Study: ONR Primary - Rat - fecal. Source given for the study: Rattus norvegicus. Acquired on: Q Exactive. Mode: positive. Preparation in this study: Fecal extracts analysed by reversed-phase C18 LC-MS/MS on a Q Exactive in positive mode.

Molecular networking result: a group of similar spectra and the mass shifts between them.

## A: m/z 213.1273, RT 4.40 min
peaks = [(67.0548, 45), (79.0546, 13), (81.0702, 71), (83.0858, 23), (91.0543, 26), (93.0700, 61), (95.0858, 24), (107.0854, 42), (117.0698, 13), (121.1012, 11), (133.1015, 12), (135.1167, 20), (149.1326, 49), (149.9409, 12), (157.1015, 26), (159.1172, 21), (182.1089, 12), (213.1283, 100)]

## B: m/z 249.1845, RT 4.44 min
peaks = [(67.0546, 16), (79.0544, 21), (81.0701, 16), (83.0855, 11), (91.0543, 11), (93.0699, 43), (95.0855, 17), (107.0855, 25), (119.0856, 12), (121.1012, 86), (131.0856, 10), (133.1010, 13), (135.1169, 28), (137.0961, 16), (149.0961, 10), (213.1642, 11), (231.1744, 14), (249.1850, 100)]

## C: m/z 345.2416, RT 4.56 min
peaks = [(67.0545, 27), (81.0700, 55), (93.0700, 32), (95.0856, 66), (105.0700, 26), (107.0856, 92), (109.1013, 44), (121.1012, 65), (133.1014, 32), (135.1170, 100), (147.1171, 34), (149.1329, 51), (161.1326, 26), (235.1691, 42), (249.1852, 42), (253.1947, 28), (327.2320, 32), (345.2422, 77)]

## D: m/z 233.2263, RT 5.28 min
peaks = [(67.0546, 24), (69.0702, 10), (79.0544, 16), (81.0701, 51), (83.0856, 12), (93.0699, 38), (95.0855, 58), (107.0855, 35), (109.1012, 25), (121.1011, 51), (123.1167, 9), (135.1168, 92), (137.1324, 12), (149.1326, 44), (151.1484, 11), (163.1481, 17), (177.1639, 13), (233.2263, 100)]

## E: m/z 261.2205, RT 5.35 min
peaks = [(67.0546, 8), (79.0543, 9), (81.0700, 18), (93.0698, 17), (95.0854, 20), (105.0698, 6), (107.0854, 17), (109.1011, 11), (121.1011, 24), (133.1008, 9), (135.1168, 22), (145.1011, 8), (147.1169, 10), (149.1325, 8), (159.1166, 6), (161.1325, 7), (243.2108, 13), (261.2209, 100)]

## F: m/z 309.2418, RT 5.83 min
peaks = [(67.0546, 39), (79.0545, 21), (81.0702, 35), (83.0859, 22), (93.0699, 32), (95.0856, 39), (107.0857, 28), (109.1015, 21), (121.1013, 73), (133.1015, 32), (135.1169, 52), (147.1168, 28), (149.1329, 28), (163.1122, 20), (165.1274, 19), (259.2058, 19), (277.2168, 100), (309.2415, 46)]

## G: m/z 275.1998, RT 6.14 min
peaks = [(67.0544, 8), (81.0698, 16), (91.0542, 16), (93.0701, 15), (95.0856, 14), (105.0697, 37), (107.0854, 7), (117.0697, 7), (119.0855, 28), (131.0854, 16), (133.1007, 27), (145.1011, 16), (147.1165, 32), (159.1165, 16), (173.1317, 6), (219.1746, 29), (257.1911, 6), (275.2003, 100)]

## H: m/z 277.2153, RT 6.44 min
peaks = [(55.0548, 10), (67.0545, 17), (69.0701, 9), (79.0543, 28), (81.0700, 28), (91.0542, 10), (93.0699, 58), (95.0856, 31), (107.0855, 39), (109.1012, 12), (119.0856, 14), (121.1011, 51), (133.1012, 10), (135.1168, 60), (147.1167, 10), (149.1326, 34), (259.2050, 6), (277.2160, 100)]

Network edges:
H vs E: delta m/z 15.9948, +O
H vs D: delta m/z 43.9890, +CO2
H vs B: delta m/z 28.0308, +C2H4
H vs G: delta m/z 2.0155, +H2
F vs H: delta m/z 32.0265, +CH4O
C vs H: delta m/z 68.0263, +C4H4O
H vs A: delta m/z 64.0880, +C3H12O

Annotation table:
H: [M+H-H2O]+ of FA 18:3;O, C18H30O3; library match, given at the level the spectrum supports. Class: fatty acid.
E: Ion formula C18H29O+; adduct and structure open.
D: Fragment formulas: 135.1168 C10H15+, 95.0855 C7H11+. Ion formula C17H29+; adduct and structure open. (p = 1.00)
B: Fragment formulas: 135.1169 C10H15+, 121.1012 C9H13+, 107.0855 C8H11+, 95.0855 C7H11+, 93.0699 C7H9+, 79.0544 C6H7+. Ion formula C16H25O2+; adduct and structure open. (p = 1.00)
G: Main product ions: 219.1746 C15H23O+, 147.1165 C11H15+, 105.0697 C8H9+. Ion formula C18H27O2+; adduct and structure open. Likely class: Fatty Acyls. (p = 1.00)
F: Assigned ions: 277.2168 C18H29O2+, 135.1169 C10H15+, 121.1013 C9H13+. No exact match. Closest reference: FA 18:1;O methyl ester ([M+H-H2O]+ 295.2632), shifted by +13.9793 (+O -H2). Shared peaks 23, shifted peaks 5. That gives C19H33O3+. The formula is firmer than the structure.
C: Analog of FA 22:5; mass difference +13.9793, +O -H2. (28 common, 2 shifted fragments) That gives C22H32O3 ([M+H]+). The link is tentative.
A: Ion formula C15H17O+; adduct and structure open. (p = 1.00)
